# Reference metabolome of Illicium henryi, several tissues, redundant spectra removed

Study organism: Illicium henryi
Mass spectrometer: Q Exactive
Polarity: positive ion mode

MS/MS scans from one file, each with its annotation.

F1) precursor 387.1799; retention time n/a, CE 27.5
79.0548(19) C6H7+, 81.0703(6) C6H9+, 91.0546(15) C7H7+, 93.0700(9) C7H9+, 103.0545(20) C8H7+, 105.0701(44) C8H9+, 118.0414(33) C8H6O+•, 119.0490(7) C8H7O+, 121.0647(14) C8H9O+, 124.0520(12) C7H8O2+•, 133.0647(53) C9H9O+, 135.0804(7) C9H11O+, 150.0675(21) C9H10O2+•, 151.0750(7) C9H11O2+, 161.0596(10) C10H9O2+, 165.0907(26) C10H13O2+, 193.0857(100) C11H13O3+ (loss of C11H14O3), 194.0938(15) C11H14O3+•
Which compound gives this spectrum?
The ion is C22H27O6+.

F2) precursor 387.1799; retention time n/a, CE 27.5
79.0548(31) C6H7+, 81.0705(14) C6H9+, 91.0547(29) C7H7+, 93.0702(26) C7H9+, 95.0495(13) C6H7O+, 107.0494(43) C7H7O+, 121.0648(24) C8H9O+, 123.0440(16) C7H7O2+, 139.0388(94) C7H7O3+, 143.0855(20) C11H11+, 145.1011(37) C11H13+, 158.0725(37) C11H10O+•, 166.0623(15) C9H10O3+•, 167.0700(69) C9H11O3+, 173.0958(52) C12H13O+, 181.0856(100) C10H13O3+, 201.0908(67) C13H13O2+ (loss of C9H14O4), 233.1167(33) C14H17O3+ (loss of C8H10O3)
Which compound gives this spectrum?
The ion is C22H27O6+. Class: Furanoid lignans.

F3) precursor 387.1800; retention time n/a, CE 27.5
79.0548(26) C6H7+, 91.0546(27) C7H7+ benzyl/tropylium, 93.0703(25) C7H9+, 95.0496(13) C6H7O+, 105.0702(15) C8H9+, 107.0495(45) C7H7O+, 121.0648(25) C8H9O+, 130.0778(15) C10H10+•, 143.0854(35) C11H11+, 145.1011(63) C11H13+, 155.0853(17) C12H11+, 158.0725(68) C11H10O+•, 166.0624(18) C9H10O3+•, 167.0701(94) C9H11O3+, 173.0959(95) C12H13O+, 181.0857(100) C10H13O3+, 201.0909(93) C13H13O2+ (loss of C9H14O4), 233.1169(50) C14H17O3+ (loss of C8H10O3)
What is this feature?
[M+H-H2O]+ of Fragransin B2 (C22H28O7); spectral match. COc1cc(C2OC(c3cc(OC)c(O)c(OC)c3)C(C)C2C)cc(OC)c1O

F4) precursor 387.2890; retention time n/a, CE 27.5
69.0705(19) C5H9+, 79.0547(29) C6H7+, 81.0703(28) C6H9+, 91.0546(28) C7H7+, 93.0702(100) C7H9+, 95.0859(27) C7H11+, 105.0701(49) C8H9+, 107.0858(60) C8H11+, 119.0855(44) C9H11+, 133.1010(44) C10H13+, 135.1167(55) C10H15+, 139.0752(44) C8H11O2+, 147.1167(24) C11H15+, 175.1480(42) C13H19+, 189.1631(23) C14H21+ (loss of C11H18O3), 193.1586(26) C13H21O+ (loss of C12H18O2), 235.1312(20), 235.1689(35) C15H23O2+ (loss of C10H16O)
Annotation?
The ion is C25H39O3+.

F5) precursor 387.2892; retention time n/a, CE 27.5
79.0548(28) C6H7+, 81.0703(23) C6H9+, 91.0547(25) C7H7+, 93.0703(100) C7H9+, 95.0858(25) C7H11+, 105.0702(39) C8H9+, 107.0857(61) C8H11+, 119.0855(35) C9H11+, 121.1013(15) C9H13+, 133.1012(38) C10H13+, 135.1168(56) C10H15+, 139.0752(40) C8H11O2+, 147.1167(19) C11H15+, 175.1479(37) C13H19+, 177.1273(15) C12H17O+, 189.1636(25) C14H21+ (loss of C11H18O3), 193.1586(29) C13H21O+ (loss of C12H18O2), 235.1688(37) C15H23O2+ (loss of C10H16O)
What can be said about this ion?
The ion is C25H39O3+.
